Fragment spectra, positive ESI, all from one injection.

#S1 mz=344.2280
strong (>30%): 89.0598 [C4H9O2+ (*CCOCCO)] 133.0860 [C6H13O3+ (*CCOCCOCCO)]
medium (5-30%): 177.1122 [C8H17O4+ (*CCOCCOCCOCCO)] 181.0496 182.0531 327.2012 [C14H31O8+ (NH3 lost)]
weak (<5%): 72.0811 86.0965 87.0442 [C4H7O2+] 186.1237
Result: Best structure, with high confidence: heptaethylene glycol, OCCOCCOCCOCCOCCOCCOCCO (C14H30O8, [M+NH4]+). Likely class: Organooxygen compounds. It comes off at 98 s.
Chance of each structure for C14H30O8 [M+NH4]+: heptaethylene glycol, OCCOCCOCCOCCOCCOCCOCCO, p=0.94; other, p=0.06

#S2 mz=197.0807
strong (>30%): 73.0287 [C3H5O2+ (C7H8O2 lost)] 125.0598 [C7H9O2+ (C3H4O2 lost)] 151.0391 [C8H7O3+ (C2H6O lost)] 179.0704 [C10H11O3+ (H2O lost)]
medium (5-30%): 137.0599 [C8H9O2+ (C2H4O2 lost)] 151.0749 [C9H11O2+ (CH2O2 lost)] 182.0575 [C9H10O4+•] 197.0809 [precursor]
weak (<5%): 109.0649 [C7H9O+ (C3H4O3 lost)] 179.1051
Result: Composition C10H13O4+; not identified further. Likely class: Organooxygen compounds. It comes off at 97 s.

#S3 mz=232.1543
strong (>30%): 118.0499 [C4H8NO3+ (C7H14O lost)] 154.1228 [C9H16NO+ (C2H6O3 lost)] 172.1333 [C9H18NO2+ (C2H4O2 lost)] 232.1543 [precursor]
medium (5-30%): 72.0447 [C3H6NO+ (C8H16O3 lost)] 72.0810 [C4H10N+ (C7H12O4 lost)] 109.1013 [C8H13+ (C3H9NO4 lost)] 133.1012 [C10H13+ (CH9NO4 lost)] 186.1488 [C10H20NO2+ (CH2O2 lost)] 196.1331 [C11H18NO2+ (2 H2O lost)]
Result: Composition C11H22NO4+; not identified further. It comes off at 98 s.

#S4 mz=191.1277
strong (>30%): 97.0648 [C6H9O+ (C3H10O3 lost)] 141.0910 [C8H13O2+ (CH6O2 lost)]
medium (5-30%): 81.0700 [C6H9+ (C3H10O4 lost)] 95.0856 [C7H11+ (C2H8O4 lost)] 123.0804 [C8H11O+ (CH8O3 lost)]
weak (<5%): 142.0945
Result: Ion C9H19O4+, likely [M+H]+ of C9H18O4; structure open. It comes off at 101 s.
Chance of each structure for C9H18O4 [M+H]+: 2-(methoxymethyl)-4,6-dimethyloxane-3,5-diol, COCC1OC(C)C(O)C(C)C1O, p=0.04; methyl (6S)-6,8-dihydroxyoctanoate, COC(=O)CCCCC(O)CCO, p=0.04; 2-(methoxymethyl)-5,6-dimethyloxane-3,4-diol, COCC1OC(C)C(C)C(O)C1O, p=0.04; other, p=0.88

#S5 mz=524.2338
strong (>30%): 185.0809 [C9H13O4+] 195.1017 [C11H15O3+]
medium (5-30%): 85.0285 [C4H5O2+] 97.0285 [C5H5O2+] 115.0390 [C5H7O3+] 163.0754 [C10H11O2+] 167.0703 [C9H11O3+] 209.0810 [C11H13O4+] 213.1121 [C11H17O4+] 227.0916 [C11H15O5+]
Result: Ion C22H38NO13+, likely [M+NH4]+ of C22H34O13; structure open. It comes off at 99 s.

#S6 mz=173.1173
strong (>30%): 97.0648 [C6H9O+ (C3H8O2 lost)] 141.0910 [C8H13O2+ (CH4O lost)]
medium (5-30%): 81.0700 [C6H9+ (C3H8O3 lost)] 95.0856 [C7H11+ (C2H6O3 lost)] 123.0804 [C8H11O+ (CH6O2 lost)]
weak (<5%): 55.0183 98.0681 142.0945
Result: Composition C9H17O3+; not identified further. It comes off at 99 s.

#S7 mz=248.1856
strong (>30%): 212.1646 [C12H22NO2+ (2 H2O lost)] 230.1752 [C12H24NO3+ (H2O lost)] 248.1856 [precursor]
medium (5-30%): 74.0603 [C3H8NO+ (C9H18O3 lost)] 81.0701 [C6H9+ (C6H17NO4 lost)] 86.0965 [C5H12N+ (C7H14O4 lost)] 95.0856 [C7H11+ (C5H15NO4 lost)] 98.0601 [C5H8NO+ (C7H18O3 lost)] 194.1539 [C12H20NO+ (3 H2O lost)] 195.1382 [C12H19O2+ (2 H2O + NH3 lost)]
Result: Ion C12H26NO4+, likely [M+H]+ of C12H25NO4; structure open. It comes off at 99 s.

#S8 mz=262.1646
strong (>30%): 116.0706 [C5H10NO2+ (C7H14O3 lost)] 184.1333 [C10H18NO2+ (C2H6O3 lost)] 209.1173 [C12H17O3+ (2 H2O + NH3 lost)] 262.1647 [precursor]
medium (5-30%): 81.0701 [C6H9+ (C6H15NO5 lost)] 120.0809 [C8H10N+ (C4H14O5 lost)] 167.1070 [C10H15O2+ (C2H9NO3 lost)] 191.1067 [C12H15O2+ (H9NO3 lost)] 226.1439 [C12H20NO3+ (2 H2O lost)] 245.1388 [C12H21O5+ (NH3 lost)]
Result: Best ion formula, uncertain: C12H24NO5+. It comes off at 98 s.

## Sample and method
Source given for the study: environmental samples
Acquired on: Q Exactive
Study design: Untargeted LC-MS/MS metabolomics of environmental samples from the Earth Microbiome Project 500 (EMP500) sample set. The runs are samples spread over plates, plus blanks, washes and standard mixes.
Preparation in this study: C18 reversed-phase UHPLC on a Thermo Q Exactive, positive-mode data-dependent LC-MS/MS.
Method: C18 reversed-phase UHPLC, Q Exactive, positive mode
Data set: EMP 500 Metabolomics
